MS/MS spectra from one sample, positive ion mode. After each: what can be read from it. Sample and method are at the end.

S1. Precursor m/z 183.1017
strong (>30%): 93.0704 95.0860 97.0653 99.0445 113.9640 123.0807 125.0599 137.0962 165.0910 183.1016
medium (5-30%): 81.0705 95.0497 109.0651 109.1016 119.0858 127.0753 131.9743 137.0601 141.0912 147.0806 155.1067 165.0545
Composition C10H15O3+; not identified further. Estimated probability 1.00. RT 193 s.
Assigned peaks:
183.1016 precursor
165.0910 C10H13O2+
155.1067 C9H15O2+
147.0806 C10H11O+
141.0912 C8H13O2+
137.0962 C9H13O+
137.0601 C8H9O2+
127.0753 C7H11O2+
125.0599 C7H9O2+
123.0807 C8H11O+
119.0858 C9H11+
109.1016 C8H13+
109.0651 C7H9O+
99.0445 C5H7O2+
97.0653 C6H9O+
95.0860 C7H11+
95.0497 C6H7O+
93.0704 C7H9+
81.0705 C6H9+

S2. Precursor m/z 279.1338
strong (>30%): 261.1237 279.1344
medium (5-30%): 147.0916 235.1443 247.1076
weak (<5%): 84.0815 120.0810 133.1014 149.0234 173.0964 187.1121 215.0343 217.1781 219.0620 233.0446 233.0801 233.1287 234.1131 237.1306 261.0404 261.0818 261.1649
Best ion formula, uncertain: C14H19N2O4+. Estimated probability 0.84. RT 187 s.
Assigned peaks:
279.1344 precursor
261.1237 C14H17N2O3+
247.1076 C13H15N2O3+
235.1443 C13H19N2O2+
234.1131 C13H16NO3+
233.1287 C13H17N2O2+
187.1121 C13H15O+
149.0234 C8H5O3+
147.0916 C9H11N2+
84.0815 C5H10N+

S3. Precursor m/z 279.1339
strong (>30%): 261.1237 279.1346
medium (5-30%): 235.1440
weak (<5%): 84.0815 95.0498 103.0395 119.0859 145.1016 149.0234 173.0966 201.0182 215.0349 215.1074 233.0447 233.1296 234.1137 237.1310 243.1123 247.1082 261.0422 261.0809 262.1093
Best ion formula, uncertain: C14H19N2O4+. Estimated probability 0.84. RT 180 s.
Assigned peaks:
279.1346 precursor
261.1237 C14H17N2O3+
247.1082 C13H15N2O3+
235.1440 C13H19N2O2+
103.0395 C4H7O3+
95.0498 C6H7O+
84.0815 C5H10N+

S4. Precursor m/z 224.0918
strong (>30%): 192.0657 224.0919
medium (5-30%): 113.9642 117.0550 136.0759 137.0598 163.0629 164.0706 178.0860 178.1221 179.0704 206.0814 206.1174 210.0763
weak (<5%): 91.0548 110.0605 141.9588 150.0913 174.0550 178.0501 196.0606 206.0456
C11H14NO4+; most likely C11H13NO4 as [M+H]+. No structure assigned. Estimated probability 0.75. RT 159 s.
Assigned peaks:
224.0919 precursor
210.0763 C10H12NO4+
206.0814 C11H12NO3+
196.0606 C9H10NO4+
192.0657 C10H10NO3+
179.0704 C10H11O3+
178.0860 C10H12NO2+
178.0501 C9H8NO3+
174.0550 C10H8NO2+
164.0706 C9H10NO2+
150.0913 C9H12NO+
137.0598 C8H9O2+
136.0759 C8H10NO+
117.0550 C5H9O3+
110.0605 C6H8NO+
91.0548 C7H7+

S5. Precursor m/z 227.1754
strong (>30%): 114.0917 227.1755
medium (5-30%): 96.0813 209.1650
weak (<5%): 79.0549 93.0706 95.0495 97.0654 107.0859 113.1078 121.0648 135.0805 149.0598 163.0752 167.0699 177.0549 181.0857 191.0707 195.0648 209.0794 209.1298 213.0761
Composition C12H23N2O2+; not identified further. Estimated probability 0.98. RT 153 s.
Assigned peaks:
227.1755 precursor
209.1650 C12H21N2O+
114.0917 C6H12NO+
96.0813 C6H10N+

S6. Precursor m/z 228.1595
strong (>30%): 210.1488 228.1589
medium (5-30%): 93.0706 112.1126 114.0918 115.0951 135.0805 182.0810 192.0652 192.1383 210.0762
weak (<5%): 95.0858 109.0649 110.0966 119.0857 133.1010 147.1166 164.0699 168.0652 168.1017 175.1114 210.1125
Composition C12H22NO3+; not identified further. Estimated probability 0.98. RT 158 s.
Assigned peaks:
228.1589 precursor
210.1488 C12H20NO2+
192.1383 C12H18NO+
175.1114 C12H15O+
168.1017 C9H14NO2+
147.1166 C11H15+
135.0805 C9H11O+
133.1010 C10H13+
119.0857 C9H11+
114.0918 C6H12NO+
112.1126 C7H14N+
110.0966 C7H12N+
109.0649 C7H9O+
95.0858 C7H11+
93.0706 C7H9+

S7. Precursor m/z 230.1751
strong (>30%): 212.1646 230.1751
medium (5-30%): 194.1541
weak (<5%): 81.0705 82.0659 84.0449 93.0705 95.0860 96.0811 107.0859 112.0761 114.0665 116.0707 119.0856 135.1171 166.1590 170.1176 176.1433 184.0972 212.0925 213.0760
Level 3: related to the [M+H]+ ion of swainsonine, OC1CN2CCCC(O)C2C1O, with +C4H8 (+56.0626 Da). Formula C12H23NO3, [M+H]+. The formula is firmer than the structure. RT 163 s.
Assigned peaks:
230.1751 precursor
212.1646 C12H22NO2+
194.1541 C12H20NO+
176.1433 C12H18N+
166.1590 C11H20N+
135.1171 C10H15+
112.0761 C6H10NO+
96.0811 C6H10N+
93.0705 C7H9+
82.0659 C5H8N+
81.0705 C6H9+

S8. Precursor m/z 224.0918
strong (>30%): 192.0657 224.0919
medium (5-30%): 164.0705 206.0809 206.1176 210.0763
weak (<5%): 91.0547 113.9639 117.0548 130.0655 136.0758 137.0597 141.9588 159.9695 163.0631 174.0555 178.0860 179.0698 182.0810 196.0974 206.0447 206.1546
C11H14NO4+; most likely C11H13NO4 as [M+H]+. No structure assigned. Estimated probability 0.78. RT 153 s.
Assigned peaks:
224.0919 precursor
210.0763 C10H12NO4+
206.0809 C11H12NO3+
192.0657 C10H10NO3+
178.0860 C10H12NO2+
174.0555 C10H8NO2+
164.0705 C9H10NO2+
136.0758 C8H10NO+
91.0547 C7H7+

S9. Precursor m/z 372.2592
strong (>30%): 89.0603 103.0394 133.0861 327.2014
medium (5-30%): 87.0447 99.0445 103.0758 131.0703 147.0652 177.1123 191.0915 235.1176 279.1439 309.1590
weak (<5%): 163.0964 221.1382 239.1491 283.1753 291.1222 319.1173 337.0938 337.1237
C16H38NO8+; most likely C16H34O8 as [M+NH4]+. No structure assigned. Estimated probability 0.94. RT 198 s.
Assigned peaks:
327.2014 C14H31O8+
283.1753 C12H27O7+
239.1491 C10H23O6+
191.0915 C8H15O5+
177.1123 C8H17O4+
147.0652 C6H11O4+
133.0861 C6H13O3+
131.0703 C6H11O3+
103.0758 C5H11O2+
103.0394 C4H7O3+
99.0445 C5H7O2+
89.0603 C4H9O2+
87.0447 C4H7O2+

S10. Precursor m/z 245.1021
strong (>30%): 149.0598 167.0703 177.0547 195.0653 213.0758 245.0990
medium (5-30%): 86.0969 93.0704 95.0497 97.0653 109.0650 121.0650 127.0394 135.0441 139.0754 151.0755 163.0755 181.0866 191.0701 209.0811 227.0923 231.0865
C11H17O6+; most likely C11H16O6 as [M+H]+. No structure assigned. Estimated probability 0.98. RT 183 s.
Assigned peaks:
231.0865 C10H15O6+
227.0923 C11H15O5+
213.0758 C10H13O5+
209.0811 C11H13O4+
195.0653 C10H11O4+
191.0701 C11H11O3+
181.0866 C10H13O3+
177.0547 C10H9O3+
167.0703 C9H11O3+
163.0755 C10H11O2+
151.0755 C9H11O2+
149.0598 C9H9O2+
139.0754 C8H11O2+
135.0441 C8H7O2+
127.0394 C6H7O3+
121.0650 C8H9O+
109.0650 C7H9O+
97.0653 C6H9O+
95.0497 C6H7O+
93.0704 C7H9+

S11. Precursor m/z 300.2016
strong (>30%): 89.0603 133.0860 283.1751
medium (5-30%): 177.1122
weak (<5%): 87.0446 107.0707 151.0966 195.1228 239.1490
Best structure, with high confidence: Hexaethylene glycol, OCCOCCOCCOCCOCCOCCO (C12H26O7, [M+NH4]+). Estimated probability 0.95. RT 174 s.
Possible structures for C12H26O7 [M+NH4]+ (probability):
Hexaethylene glycol, OCCOCCOCCOCCOCCOCCO 95%
not listed 5%
Assigned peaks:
283.1751 C12H27O7+
133.0860 C6H13O3+ (*CCOCCOCCO)
89.0603 C4H9O2+ (*CCOCCO)

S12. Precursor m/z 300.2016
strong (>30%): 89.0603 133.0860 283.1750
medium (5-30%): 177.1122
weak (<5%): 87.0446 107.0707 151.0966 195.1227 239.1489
Best structure, with high confidence: Hexaethylene glycol, OCCOCCOCCOCCOCCOCCO (C12H26O7, [M+NH4]+). Estimated probability 0.95. RT 180 s.
Possible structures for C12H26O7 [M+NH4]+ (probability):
Hexaethylene glycol, OCCOCCOCCOCCOCCOCCO 95%
not listed 5%
Assigned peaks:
283.1750 C12H27O7+
133.0860 C6H13O3+ (*CCOCCOCCO)
89.0603 C4H9O2+ (*CCOCCO)

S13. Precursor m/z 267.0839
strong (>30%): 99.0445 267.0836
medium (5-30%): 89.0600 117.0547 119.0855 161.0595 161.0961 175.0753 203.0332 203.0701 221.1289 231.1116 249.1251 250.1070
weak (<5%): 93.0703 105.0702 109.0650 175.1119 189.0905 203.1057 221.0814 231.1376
Composition C11H16NaO6+; not identified further. This ion alone may not settle the call. Estimated probability 0.97. RT 173 s.
Assigned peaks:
267.0836 precursor
175.0753 C11H11O2+
161.0595 C10H9O2+
119.0855 C9H11+
117.0547 C5H9O3+
109.0650 C7H9O+
105.0702 C8H9+
99.0445 C5H7O2+
93.0703 C7H9+
89.0600 C4H9O2+

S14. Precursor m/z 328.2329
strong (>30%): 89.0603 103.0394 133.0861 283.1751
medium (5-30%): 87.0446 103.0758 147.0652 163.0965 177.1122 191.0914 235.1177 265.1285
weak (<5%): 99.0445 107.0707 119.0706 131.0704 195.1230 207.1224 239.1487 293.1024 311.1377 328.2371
C14H34NO7+; most likely C14H30O7 as [M+NH4]+. No structure assigned. Class: Organooxygen compounds. Estimated probability 0.91. RT 176 s.
Assigned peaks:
328.2371 precursor
283.1751 C12H27O7+
195.1230 C8H19O5+
177.1122 C8H17O4+
163.0965 C7H15O4+
147.0652 C6H11O4+
133.0861 C6H13O3+
103.0758 C5H11O2+
103.0394 C4H7O3+
99.0445 C5H7O2+
89.0603 C4H9O2+
87.0446 C4H7O2+

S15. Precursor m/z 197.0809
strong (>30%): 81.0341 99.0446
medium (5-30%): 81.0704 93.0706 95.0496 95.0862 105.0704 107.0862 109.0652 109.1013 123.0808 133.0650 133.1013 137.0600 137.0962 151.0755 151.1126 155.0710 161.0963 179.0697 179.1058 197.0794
Composition C10H13O4+; not identified further. Estimated probability 1.00. RT 168 s.
Assigned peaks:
197.0794 precursor
155.0710 C8H11O3+
151.0755 C9H11O2+
137.0600 C8H9O2+
133.0650 C9H9O+
123.0808 C8H11O+
109.1013 C8H13+
109.0652 C7H9O+
107.0862 C8H11+
105.0704 C8H9+
99.0446 C5H7O2+
95.0862 C7H11+
95.0496 C6H7O+
93.0706 C7H9+
81.0704 C6H9+
81.0341 C5H5O+

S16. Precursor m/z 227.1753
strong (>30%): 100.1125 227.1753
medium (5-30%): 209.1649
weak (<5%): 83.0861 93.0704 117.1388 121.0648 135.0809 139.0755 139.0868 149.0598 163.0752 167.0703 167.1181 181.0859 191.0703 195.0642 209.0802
Composition C12H23N2O2+; not identified further. Estimated probability 1.00. RT 181 s.
Assigned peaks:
227.1753 precursor
209.1649 C12H21N2O+
100.1125 C6H14N+
83.0861 C6H11+

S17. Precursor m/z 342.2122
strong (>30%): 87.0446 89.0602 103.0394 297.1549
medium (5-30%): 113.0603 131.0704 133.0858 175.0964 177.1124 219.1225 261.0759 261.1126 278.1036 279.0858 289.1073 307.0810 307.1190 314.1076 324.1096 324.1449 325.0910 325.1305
C14H32NO8+; most likely C14H28O8 as [M+NH4]+. No structure assigned. Estimated probability 0.94. RT 184 s.
Assigned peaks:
297.1549 C12H25O8+
177.1124 C8H17O4+
175.0964 C8H15O4+
133.0858 C6H13O3+
131.0704 C6H11O3+
113.0603 C6H9O2+
103.0394 C4H7O3+
89.0602 C4H9O2+
87.0446 C4H7O2+

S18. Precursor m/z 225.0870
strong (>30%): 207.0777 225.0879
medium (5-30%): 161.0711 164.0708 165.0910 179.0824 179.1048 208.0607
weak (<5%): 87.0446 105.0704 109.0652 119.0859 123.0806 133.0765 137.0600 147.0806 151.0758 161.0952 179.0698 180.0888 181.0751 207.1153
C10H13N2O4+; most likely C10H12N2O4 as [M+H]+. No structure assigned. Estimated probability 0.90. RT 188 s.
Assigned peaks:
225.0879 precursor
208.0607 C10H10NO4+
207.0777 C10H11N2O3+
180.0888 C9H12N2O2+•
179.0824 C9H11N2O2+
164.0708 C9H10NO2+
161.0711 C9H9N2O+
151.0758 C9H11O2+
137.0600 C8H9O2+
133.0765 C8H9N2+
123.0806 C8H11O+
119.0859 C9H11+
109.0652 C7H9O+
105.0704 C8H9+
87.0446 C4H7O2+

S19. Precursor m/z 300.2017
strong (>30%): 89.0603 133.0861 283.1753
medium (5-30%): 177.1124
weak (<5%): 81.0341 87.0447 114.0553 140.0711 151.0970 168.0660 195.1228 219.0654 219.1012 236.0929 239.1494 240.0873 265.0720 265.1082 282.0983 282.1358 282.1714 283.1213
Best structure, with high confidence: Hexaethylene glycol, OCCOCCOCCOCCOCCOCCO (C12H26O7, [M+NH4]+). Class: Organooxygen compounds. Estimated probability 0.95. RT 161 s.
Possible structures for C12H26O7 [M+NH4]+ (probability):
Hexaethylene glycol, OCCOCCOCCOCCOCCOCCO 95%
not listed 5%
Assigned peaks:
283.1753 C12H27O7+
133.0861 C6H13O3+ (*CCOCCOCCO)
89.0603 C4H9O2+ (*CCOCCO)

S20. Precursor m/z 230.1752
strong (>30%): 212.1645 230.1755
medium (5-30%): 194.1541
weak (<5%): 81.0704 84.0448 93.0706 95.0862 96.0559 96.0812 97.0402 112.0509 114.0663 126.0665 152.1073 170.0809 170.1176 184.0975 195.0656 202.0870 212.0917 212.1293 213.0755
C12H24NO3+; most likely C12H23NO3 as [M+H]+. No structure assigned. Estimated probability 0.92. RT 169 s.
Assigned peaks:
230.1755 precursor
212.1645 C12H22NO2+
194.1541 C12H20NO+
170.1176 C9H16NO2+
152.1073 C9H14NO+
93.0706 C7H9+
84.0448 C4H6NO+

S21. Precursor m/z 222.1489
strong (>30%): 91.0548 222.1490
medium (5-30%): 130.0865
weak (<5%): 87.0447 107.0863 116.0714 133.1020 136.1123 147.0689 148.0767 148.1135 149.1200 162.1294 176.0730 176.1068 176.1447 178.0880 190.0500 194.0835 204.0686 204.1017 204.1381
Composition C13H20NO2+; not identified further. Estimated probability 1.00. RT 158 s.
Assigned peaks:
222.1490 precursor
176.1068 C11H14NO+
136.1123 C9H14N+
130.0865 C6H12NO2+
91.0548 C7H7+
87.0447 C4H7O2+

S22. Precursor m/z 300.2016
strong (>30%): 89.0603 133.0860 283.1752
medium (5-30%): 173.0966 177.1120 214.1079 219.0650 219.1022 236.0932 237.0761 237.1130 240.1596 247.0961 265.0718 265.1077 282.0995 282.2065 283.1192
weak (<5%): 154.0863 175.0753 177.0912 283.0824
Composition C12H30NO7+; not identified further. This ion alone may not settle the call. Estimated probability 0.91. RT 187 s.
Assigned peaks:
283.1752 C12H27O7+
154.0863 C8H12NO2+
133.0860 C6H13O3+
89.0603 C4H9O2+

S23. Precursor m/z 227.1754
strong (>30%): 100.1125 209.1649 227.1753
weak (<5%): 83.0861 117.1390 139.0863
Composition C12H23N2O2+; not identified further. Estimated probability 1.00. RT 175 s.
Assigned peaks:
227.1753 precursor
209.1649 C12H21N2O+
100.1125 C6H14N+
83.0861 C6H11+

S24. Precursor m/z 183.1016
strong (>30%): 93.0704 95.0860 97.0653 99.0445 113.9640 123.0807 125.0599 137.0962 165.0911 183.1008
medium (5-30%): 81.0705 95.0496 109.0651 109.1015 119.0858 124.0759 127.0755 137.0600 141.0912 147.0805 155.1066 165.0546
Composition C10H15O3+; not identified further. Estimated probability 1.00. RT 187 s.
Assigned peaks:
183.1008 precursor
165.0911 C10H13O2+
155.1066 C9H15O2+
147.0805 C10H11O+
141.0912 C8H13O2+
137.0962 C9H13O+
137.0600 C8H9O2+
127.0755 C7H11O2+
125.0599 C7H9O2+
123.0807 C8H11O+
119.0858 C9H11+
109.1015 C8H13+
109.0651 C7H9O+
99.0445 C5H7O2+
97.0653 C6H9O+
95.0860 C7H11+
95.0496 C6H7O+
93.0704 C7H9+
81.0705 C6H9+

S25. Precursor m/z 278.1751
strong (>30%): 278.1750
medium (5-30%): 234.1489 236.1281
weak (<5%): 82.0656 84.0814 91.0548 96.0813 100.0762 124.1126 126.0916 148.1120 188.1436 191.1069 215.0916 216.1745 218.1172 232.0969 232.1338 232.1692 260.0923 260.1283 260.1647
Composition C16H24NO3+; not identified further. Estimated probability 0.99. RT 192 s.
Assigned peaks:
278.1750 precursor
260.1647 C16H22NO2+
236.1281 C13H18NO3+
234.1489 C14H20NO2+
232.1692 C15H22NO+
232.1338 C14H18NO2+
218.1172 C13H16NO2+
216.1745 C15H22N+
191.1069 C12H15O2+
188.1436 C13H18N+
148.1120 C10H14N+
126.0916 C7H12NO+
124.1126 C8H14N+
100.0762 C5H10NO+
96.0813 C6H10N+
91.0548 C7H7+
84.0814 C5H10N+
82.0656 C5H8N+

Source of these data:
Source given for the study: environmental samples
Mass spectrometer: Q Exactive
Preparation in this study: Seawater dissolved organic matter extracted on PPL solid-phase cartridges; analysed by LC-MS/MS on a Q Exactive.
Extract: PPL solid phase extraction
Setting: coastal survey (SMART)
Material: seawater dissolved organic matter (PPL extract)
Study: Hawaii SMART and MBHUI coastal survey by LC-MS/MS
